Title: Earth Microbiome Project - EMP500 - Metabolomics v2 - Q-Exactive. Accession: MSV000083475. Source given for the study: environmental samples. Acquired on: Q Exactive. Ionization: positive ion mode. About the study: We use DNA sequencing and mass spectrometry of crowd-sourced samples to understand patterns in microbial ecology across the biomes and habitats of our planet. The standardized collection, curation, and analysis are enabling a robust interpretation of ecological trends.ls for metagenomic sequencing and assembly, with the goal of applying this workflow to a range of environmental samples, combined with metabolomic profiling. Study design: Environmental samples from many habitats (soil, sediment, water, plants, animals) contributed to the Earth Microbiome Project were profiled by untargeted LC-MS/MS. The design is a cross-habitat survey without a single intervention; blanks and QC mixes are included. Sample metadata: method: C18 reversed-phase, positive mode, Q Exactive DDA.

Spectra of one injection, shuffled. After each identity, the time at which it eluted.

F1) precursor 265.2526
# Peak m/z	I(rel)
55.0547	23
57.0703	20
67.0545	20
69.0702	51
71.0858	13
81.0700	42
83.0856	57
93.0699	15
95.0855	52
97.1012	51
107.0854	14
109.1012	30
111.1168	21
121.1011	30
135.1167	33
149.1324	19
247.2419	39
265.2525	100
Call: Ion formula C18H33O+; adduct and structure open. (p = 1.00). Observed at 7.9 min.
Annotated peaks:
  55.0547: C4H7+
  57.0703: C4H9+
  67.0545: C5H7+
  69.0702: C5H9+
  71.0858: C5H11+
  81.0700: C6H9+
  83.0856: C6H11+
  93.0699: C7H9+
  95.0855: C7H11+
  97.1012: C7H13+
  107.0854: C8H11+
  109.1012: C8H13+
  111.1168: C8H15+
  135.1167: C10H15+
  149.1324: C11H17+
  247.2419: C18H31+ (H2O lost)
  265.2525: precursor

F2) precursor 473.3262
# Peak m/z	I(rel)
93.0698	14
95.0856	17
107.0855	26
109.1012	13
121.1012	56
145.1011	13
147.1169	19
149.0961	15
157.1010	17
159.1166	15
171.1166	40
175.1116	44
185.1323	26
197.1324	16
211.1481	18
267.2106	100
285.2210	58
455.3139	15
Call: Ion formula C29H45O5+; adduct and structure open. (p = 0.97). Observed at 7.5 min.
Annotated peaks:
  93.0698: C7H9+
  95.0856: C7H11+
  107.0855: C8H11+
  109.1012: C8H13+
  149.0961: C10H13O+
  157.1010: C12H13+
  171.1166: C13H15+
  175.1116: C12H15O+
  185.1323: C14H17+
  197.1324: C15H17+
  211.1481: C16H19+
  267.2106: C20H27+
  285.2210: C20H29O+

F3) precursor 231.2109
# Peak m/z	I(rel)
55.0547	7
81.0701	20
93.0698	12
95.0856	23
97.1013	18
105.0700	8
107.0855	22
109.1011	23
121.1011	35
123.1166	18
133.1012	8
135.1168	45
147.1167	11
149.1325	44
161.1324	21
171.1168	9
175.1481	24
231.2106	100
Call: Ion formula C17H27+; adduct and structure open. (p = 1.00). Observed at 7.8 min.
Annotated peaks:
  55.0547: C4H7+
  81.0701: C6H9+
  93.0698: C7H9+
  95.0856: C7H11+
  97.1013: C7H13+
  105.0700: C8H9+
  107.0855: C8H11+
  109.1011: C8H13+
  123.1166: C9H15+
  135.1168: C10H15+ (C7H12 lost)
  149.1325: C11H17+ (C6H10 lost)
  161.1324: C12H17+ (C5H10 lost)
  175.1481: C13H19+ (C4H8 lost)
  231.2106: precursor

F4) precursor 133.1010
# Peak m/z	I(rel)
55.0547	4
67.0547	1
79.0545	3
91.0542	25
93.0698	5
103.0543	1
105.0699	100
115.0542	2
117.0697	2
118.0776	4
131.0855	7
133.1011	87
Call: Ion formula C10H13+; adduct and structure open. (p = 1.00). Observed at 7.7 min.
Annotated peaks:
  91.0542: C7H7+ (C3H6 lost)
  93.0698: C7H9+ (C3H4 lost)
  105.0699: C8H9+ (C2H4 lost)

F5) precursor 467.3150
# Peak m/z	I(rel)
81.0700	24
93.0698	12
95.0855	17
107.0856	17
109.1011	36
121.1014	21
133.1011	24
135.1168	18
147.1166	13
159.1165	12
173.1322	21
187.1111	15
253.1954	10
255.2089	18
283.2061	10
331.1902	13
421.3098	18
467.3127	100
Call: Ion formula C30H43O4+; adduct and structure open. (p = 0.99). Observed at 7.7 min.
Annotated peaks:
  81.0700: C6H9+
  93.0698: C7H9+
  95.0855: C7H11+
  107.0856: C8H11+
  109.1011: C8H13+
  135.1168: C10H15+
  173.1322: C13H17+
  187.1111: C13H15O+
  253.1954: C19H25+
  283.2061: C20H27O+
  331.1902: C20H27O4+
  421.3098: C29H41O2+ (CH2O2 lost)
  467.3127: precursor

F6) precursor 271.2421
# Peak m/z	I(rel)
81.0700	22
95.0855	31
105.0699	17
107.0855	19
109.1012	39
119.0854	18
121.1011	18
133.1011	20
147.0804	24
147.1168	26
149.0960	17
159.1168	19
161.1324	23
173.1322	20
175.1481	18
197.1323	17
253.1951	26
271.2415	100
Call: Ion formula C20H31+; adduct and structure open. (p = 1.00). Observed at 7.8 min.
Annotated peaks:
  81.0700: C6H9+
  95.0855: C7H11+
  105.0699: C8H9+
  107.0855: C8H11+
  109.1012: C8H13+
  119.0854: C9H11+
  161.1324: C12H17+
  173.1322: C13H17+ (C7H14 lost)
  175.1481: C13H19+ (C7H12 lost)
  271.2415: precursor

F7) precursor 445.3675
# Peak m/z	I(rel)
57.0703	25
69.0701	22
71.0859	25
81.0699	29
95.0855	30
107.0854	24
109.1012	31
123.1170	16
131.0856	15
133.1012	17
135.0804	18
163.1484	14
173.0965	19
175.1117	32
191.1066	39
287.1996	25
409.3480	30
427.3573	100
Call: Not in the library, but it fragments like Ergosterol peroxide (CC(C)C(C)C=CC(C)C1CCC2C1(C)CCC1C23C=CC2(CC(O)CCC12C)OO3) offset by +16.0313 = +CH4. Ion C29H49O3+, neutral C29H48O3. The scaffold is a hypothesis. Observed at 8.2 min.
Annotated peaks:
  57.0703: C4H9+
  69.0701: C5H9+
  71.0859: C5H11+
  81.0699: C6H9+
  95.0855: C7H11+
  107.0854: C8H11+
  109.1012: C8H13+
  123.1170: C9H15+
  135.0804: C9H11O+
  163.1484: C12H19+
  173.0965: C12H13O+
  175.1117: C12H15O+
  191.1066: C12H15O2+
  427.3573: C29H47O2+ (H2O lost)

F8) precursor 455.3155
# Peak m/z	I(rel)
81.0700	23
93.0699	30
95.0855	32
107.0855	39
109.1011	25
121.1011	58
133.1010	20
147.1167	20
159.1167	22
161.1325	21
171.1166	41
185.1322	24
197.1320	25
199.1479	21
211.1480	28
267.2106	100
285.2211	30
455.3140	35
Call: Tentative composition C29H43O4+. (p = 0.90). Observed at 7.5 min.
Annotated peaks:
  81.0700: C6H9+
  93.0699: C7H9+
  95.0855: C7H11+
  107.0855: C8H11+
  109.1011: C8H13+
  161.1325: C12H17+
  171.1166: C13H15+
  185.1322: C14H17+
  197.1320: C15H17+
  199.1479: C15H19+
  211.1480: C16H19+
  267.2106: C20H27+
  285.2211: C20H29O+
  455.3140: precursor

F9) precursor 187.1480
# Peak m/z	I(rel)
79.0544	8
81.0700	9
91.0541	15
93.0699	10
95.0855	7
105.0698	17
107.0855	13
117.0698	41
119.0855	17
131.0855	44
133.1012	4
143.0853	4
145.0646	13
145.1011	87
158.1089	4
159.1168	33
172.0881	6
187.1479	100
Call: Ion formula C14H19+; adduct and structure open. (p = 0.99). Observed at 7.4 min.
Annotated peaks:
  79.0544: C6H7+
  81.0700: C6H9+
  91.0541: C7H7+ (C7H12 lost)
  93.0699: C7H9+ (C7H10 lost)
  95.0855: C7H11+ (C7H8 lost)
  105.0698: C8H9+ (C6H10 lost)
  107.0855: C8H11+ (C6H8 lost)
  117.0698: C9H9+ (C5H10 lost)
  119.0855: C9H11+ (C5H8 lost)
  143.0853: C11H11+ (C3H8 lost)
  187.1479: precursor

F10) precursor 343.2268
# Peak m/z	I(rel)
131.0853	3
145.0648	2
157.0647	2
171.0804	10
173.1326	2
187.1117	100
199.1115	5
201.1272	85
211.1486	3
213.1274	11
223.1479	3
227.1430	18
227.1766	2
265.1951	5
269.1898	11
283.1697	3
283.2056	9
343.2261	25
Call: Ion formula C22H31O3+; adduct and structure open. (p = 1.00). Observed at 7.4 min.
Annotated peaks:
  171.0804: C12H11O+
  187.1117: C13H15O+
  199.1115: C14H15O+
  201.1272: C14H17O+
  213.1274: C15H17O+
  227.1430: C16H19O+
  265.1951: C20H25+ (C2H6O3 lost)
  269.1898: C19H25O+ (C3H6O2 lost)
  283.2056: C20H27O+ (C2H4O2 lost)
  343.2261: precursor

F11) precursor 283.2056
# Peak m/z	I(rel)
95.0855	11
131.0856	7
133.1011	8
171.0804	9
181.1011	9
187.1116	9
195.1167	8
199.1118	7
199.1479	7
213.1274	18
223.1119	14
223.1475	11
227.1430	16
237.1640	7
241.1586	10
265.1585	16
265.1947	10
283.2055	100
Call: Ion formula C20H27O+; adduct and structure open. (p = 1.00). Observed at 7.5 min.
Annotated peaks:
  95.0855: C7H11+
  171.0804: C12H11O+
  181.1011: C14H13+
  187.1116: C13H15O+ (C7H12 lost)
  195.1167: C15H15+ (C5H12O lost)
  199.1118: C14H15O+ (C6H12 lost)
  199.1479: C15H19+ (C5H8O lost)
  213.1274: C15H17O+ (C5H10 lost)
  223.1475: C17H19+ (C3H8O lost)
  227.1430: C16H19O+ (C4H8 lost)
  237.1640: C18H21+ (C2H6O lost)
  241.1586: C17H21O+ (C3H6 lost)
  265.1947: C20H25+ (H2O lost)
  283.2055: precursor
Possible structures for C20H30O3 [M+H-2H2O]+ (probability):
  12% CC1=CC(=O)C(O)C(C)=CC(CO)C(C)CC2C=C(C)C2CC1
  88% none of these

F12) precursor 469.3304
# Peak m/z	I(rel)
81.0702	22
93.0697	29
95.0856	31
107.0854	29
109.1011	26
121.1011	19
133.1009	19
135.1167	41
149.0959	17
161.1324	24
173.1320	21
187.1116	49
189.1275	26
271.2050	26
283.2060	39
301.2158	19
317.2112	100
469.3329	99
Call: Ion formula C30H45O4+; adduct and structure open. (p = 0.99). Observed at 7.7 min.
Annotated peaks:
  81.0702: C6H9+
  93.0697: C7H9+
  95.0856: C7H11+
  107.0854: C8H11+
  109.1011: C8H13+
  135.1167: C10H15+
  149.0959: C10H13O+
  161.1324: C12H17+
  173.1320: C13H17+
  187.1116: C13H15O+
  189.1275: C13H17O+
  271.2050: C19H27O+
  283.2060: C20H27O+
  301.2158: C20H29O2+
  317.2112: C20H29O3+
  469.3329: precursor

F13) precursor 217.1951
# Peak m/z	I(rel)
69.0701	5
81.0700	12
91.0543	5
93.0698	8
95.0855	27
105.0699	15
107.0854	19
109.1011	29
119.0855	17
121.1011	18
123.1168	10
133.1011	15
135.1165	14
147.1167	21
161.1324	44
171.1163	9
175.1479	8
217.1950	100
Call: Ion formula C16H25+; adduct and structure open. (p = 1.00). Observed at 8.1 min.
Annotated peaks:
  69.0701: C5H9+
  81.0700: C6H9+
  91.0543: C7H7+
  93.0698: C7H9+
  95.0855: C7H11+
  105.0699: C8H9+
  107.0854: C8H11+
  109.1011: C8H13+
  119.0855: C9H11+ (C7H14 lost)
  123.1168: C9H15+ (C7H10 lost)
  135.1165: C10H15+ (C6H10 lost)
  161.1324: C12H17+ (C4H8 lost)
  175.1479: C13H19+ (C3H6 lost)
  217.1950: precursor

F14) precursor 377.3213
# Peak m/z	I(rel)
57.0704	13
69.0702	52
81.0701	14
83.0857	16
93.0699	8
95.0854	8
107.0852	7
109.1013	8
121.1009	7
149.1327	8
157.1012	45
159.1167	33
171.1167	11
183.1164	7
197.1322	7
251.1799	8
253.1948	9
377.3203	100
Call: Ion formula C28H41+; adduct and structure open. (p = 0.99). Observed at 7.6 min.
Annotated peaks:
  57.0704: C4H9+
  69.0702: C5H9+
  81.0701: C6H9+
  83.0857: C6H11+
  93.0699: C7H9+
  95.0854: C7H11+
  107.0852: C8H11+
  109.1013: C8H13+
  149.1327: C11H17+
  157.1012: C12H13+
  171.1167: C13H15+
  183.1164: C14H15+
  197.1322: C15H17+
  251.1799: C19H23+
  253.1948: C19H25+
  377.3203: precursor
Possible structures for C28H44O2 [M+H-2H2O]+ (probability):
  6% CC1=C(C=CC2=CCCC3(C)C2CCC3C(C)C=CC(C)C(C)C)CC(O)CC1O
  5% CC(C)C(C)C=CC(C)C1CCC2C3=C(CCC21C)C1(C)CCC(O)CC1(O)C=C3 (in silico)
  89% none of these

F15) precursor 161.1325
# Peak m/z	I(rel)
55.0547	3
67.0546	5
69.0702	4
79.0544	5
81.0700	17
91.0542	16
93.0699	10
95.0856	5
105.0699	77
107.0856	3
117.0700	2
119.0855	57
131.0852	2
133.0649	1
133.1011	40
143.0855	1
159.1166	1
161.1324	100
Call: Ion formula C12H17+; adduct and structure open. (p = 0.99). Observed at 7.9 min.
Annotated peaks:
  67.0546: C5H7+ (C7H10 lost)
  69.0702: C5H9+ (C7H8 lost)
  79.0544: C6H7+ (C6H10 lost)
  81.0700: C6H9+ (C6H8 lost)
  91.0542: C7H7+ (C5H10 lost)
  93.0699: C7H9+ (C5H8 lost)
  95.0856: C7H11+ (C5H6 lost)
  105.0699: C8H9+ (C4H8 lost)
  119.0855: C9H11+ (C3H6 lost)
  161.1324: precursor

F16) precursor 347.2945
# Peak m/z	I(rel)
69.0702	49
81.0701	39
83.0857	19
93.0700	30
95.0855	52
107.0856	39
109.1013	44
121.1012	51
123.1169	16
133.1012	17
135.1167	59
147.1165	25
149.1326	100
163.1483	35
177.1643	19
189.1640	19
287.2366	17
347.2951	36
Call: Ion formula C23H39O2+; adduct and structure open. (p = 0.99). Observed at 7.8 min.
Annotated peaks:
  69.0702: C5H9+
  81.0701: C6H9+
  83.0857: C6H11+
  93.0700: C7H9+
  95.0855: C7H11+
  107.0856: C8H11+
  109.1013: C8H13+
  123.1169: C9H15+
  135.1167: C10H15+
  149.1326: C11H17+
  163.1483: C12H19+
  177.1643: C13H21+
  189.1640: C14H21+
  287.2366: C20H31O+ (C3H8O lost)
  347.2951: precursor

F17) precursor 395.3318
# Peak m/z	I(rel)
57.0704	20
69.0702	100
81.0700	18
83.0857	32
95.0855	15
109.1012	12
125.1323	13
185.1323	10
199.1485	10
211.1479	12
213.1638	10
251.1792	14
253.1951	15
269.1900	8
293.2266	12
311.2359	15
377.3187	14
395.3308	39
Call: Ion C28H43O+, likely [M+H]+ of C28H42O; structure open. Likely class: Steroids and steroid derivatives. (p = 0.76). Observed at 7.6 min.
Annotated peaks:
  57.0704: C4H9+
  69.0702: C5H9+
  81.0700: C6H9+
  83.0857: C6H11+
  95.0855: C7H11+
  109.1012: C8H13+
  125.1323: C9H17+
  185.1323: C14H17+
  199.1485: C15H19+
  211.1479: C16H19+
  213.1638: C16H21+
  251.1792: C19H23+
  253.1951: C19H25+
  269.1900: C19H25O+
  293.2266: C22H29+
  311.2359: C22H31O+ (C6H12 lost)
  395.3308: precursor
Possible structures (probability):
  20% CC(C)C(C)C=CC(C)C1CC=C2C3=C(CCC21C)C1(C)CCC(O)CC1=CC3 as [M+H]+
  14% Cerevisterol, CC(C)C(C)C=CC(C)C1CCC2C3=CC(O)C4(O)CC(O)CCC4(C)C3CCC21C as [M+H-2H2O]+
  66% none of these

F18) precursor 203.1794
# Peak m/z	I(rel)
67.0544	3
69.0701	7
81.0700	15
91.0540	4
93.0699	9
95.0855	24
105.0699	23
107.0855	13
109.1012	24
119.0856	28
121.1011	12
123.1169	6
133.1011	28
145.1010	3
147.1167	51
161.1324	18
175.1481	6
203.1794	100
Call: Ion formula C15H23+; adduct and structure open. (p = 1.00). Observed at 8.2 min.
Annotated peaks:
  67.0544: C5H7+
  69.0701: C5H9+
  81.0700: C6H9+
  91.0540: C7H7+
  93.0699: C7H9+
  95.0855: C7H11+
  105.0699: C8H9+ (C7H14 lost)
  107.0855: C8H11+ (C7H12 lost)
  109.1012: C8H13+ (C7H10 lost)
  119.0856: C9H11+ (C6H12 lost)
  123.1169: C9H15+ (C6H8 lost)
  161.1324: C12H17+ (C3H6 lost)
  175.1481: C13H19+ (C2H4 lost)
  203.1794: precursor

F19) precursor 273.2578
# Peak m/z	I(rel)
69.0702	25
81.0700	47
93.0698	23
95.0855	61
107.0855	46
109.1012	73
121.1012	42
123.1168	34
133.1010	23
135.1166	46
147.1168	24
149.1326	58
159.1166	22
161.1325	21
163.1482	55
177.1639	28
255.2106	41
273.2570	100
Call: Ion formula C20H33+; adduct and structure open. (p = 1.00). Observed at 8.0 min.
Annotated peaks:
  69.0702: C5H9+
  81.0700: C6H9+
  93.0698: C7H9+
  95.0855: C7H11+
  107.0855: C8H11+
  109.1012: C8H13+
  123.1168: C9H15+
  135.1166: C10H15+
  149.1326: C11H17+
  161.1325: C12H17+
  163.1482: C12H19+
  177.1639: C13H21+ (C7H12 lost)
  273.2570: precursor

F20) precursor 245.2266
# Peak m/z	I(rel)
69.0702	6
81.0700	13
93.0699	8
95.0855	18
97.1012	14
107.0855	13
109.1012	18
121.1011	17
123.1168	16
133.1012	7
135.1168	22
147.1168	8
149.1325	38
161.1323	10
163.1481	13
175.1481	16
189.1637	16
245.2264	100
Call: Ion formula C18H29+; adduct and structure open. Possibly formed in the source. (p = 1.00). Observed at 7.9 min.
Annotated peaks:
  69.0702: C5H9+
  81.0700: C6H9+
  93.0699: C7H9+
  95.0855: C7H11+
  97.1012: C7H13+
  107.0855: C8H11+
  109.1012: C8H13+
  123.1168: C9H15+
  135.1168: C10H15+
  149.1325: C11H17+ (C7H12 lost)
  161.1323: C12H17+ (C6H12 lost)
  163.1481: C12H19+ (C6H10 lost)
  175.1481: C13H19+ (C5H10 lost)
  189.1637: C14H21+ (C4H8 lost)
  245.2264: precursor

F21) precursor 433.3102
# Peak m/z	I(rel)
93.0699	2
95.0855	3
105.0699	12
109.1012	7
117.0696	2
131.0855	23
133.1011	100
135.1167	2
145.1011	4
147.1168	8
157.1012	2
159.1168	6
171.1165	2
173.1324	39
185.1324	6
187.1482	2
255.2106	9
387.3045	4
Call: Ion formula C30H41O2+; adduct and structure open. (p = 1.00). Observed at 7.6 min.
Annotated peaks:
  105.0699: C8H9+
  109.1012: C8H13+
  173.1324: C13H17+
  185.1324: C14H17+
  255.2106: C19H27+
  387.3045: C29H39+ (CH2O2 lost)

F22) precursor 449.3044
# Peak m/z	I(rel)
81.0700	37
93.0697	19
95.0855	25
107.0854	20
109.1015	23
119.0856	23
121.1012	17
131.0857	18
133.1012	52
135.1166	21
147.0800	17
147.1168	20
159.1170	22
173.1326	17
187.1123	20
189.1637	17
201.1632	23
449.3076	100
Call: Level 3: related to the [M+H-H2O]+ ion of enoxolone, CC1(C(=O)O)CCC2(C)CCC3(C)C(=CC(=O)C4C5(C)CCC(O)C(C)(C)C5CCC43C)C2C1, with -H4 (-4.0313 Da). That gives C30H41O3+. The link is tentative. Observed at 7.7 min.
Annotated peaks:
  81.0700: C6H9+
  93.0697: C7H9+
  95.0855: C7H11+
  107.0854: C8H11+
  109.1015: C8H13+
  119.0856: C9H11+
  135.1166: C10H15+
  173.1326: C13H17+
  189.1637: C14H21+
  201.1632: C15H21+
  449.3076: precursor

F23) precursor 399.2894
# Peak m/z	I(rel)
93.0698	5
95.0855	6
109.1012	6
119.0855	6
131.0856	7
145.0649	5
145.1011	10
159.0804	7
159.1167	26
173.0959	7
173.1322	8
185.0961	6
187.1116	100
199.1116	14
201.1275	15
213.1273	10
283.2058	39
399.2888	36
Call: Ion formula C26H39O3+; adduct and structure open. (p = 0.99). Observed at 8.1 min.
Annotated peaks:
  93.0698: C7H9+
  95.0855: C7H11+
  109.1012: C8H13+
  119.0855: C9H11+
  145.0649: C10H9O+
  159.0804: C11H11O+
  173.0959: C12H13O+
  173.1322: C13H17+
  185.0961: C13H13O+
  187.1116: C13H15O+
  199.1116: C14H15O+
  201.1275: C14H17O+
  213.1273: C15H17O+
  283.2058: C20H27O+
  399.2888: precursor
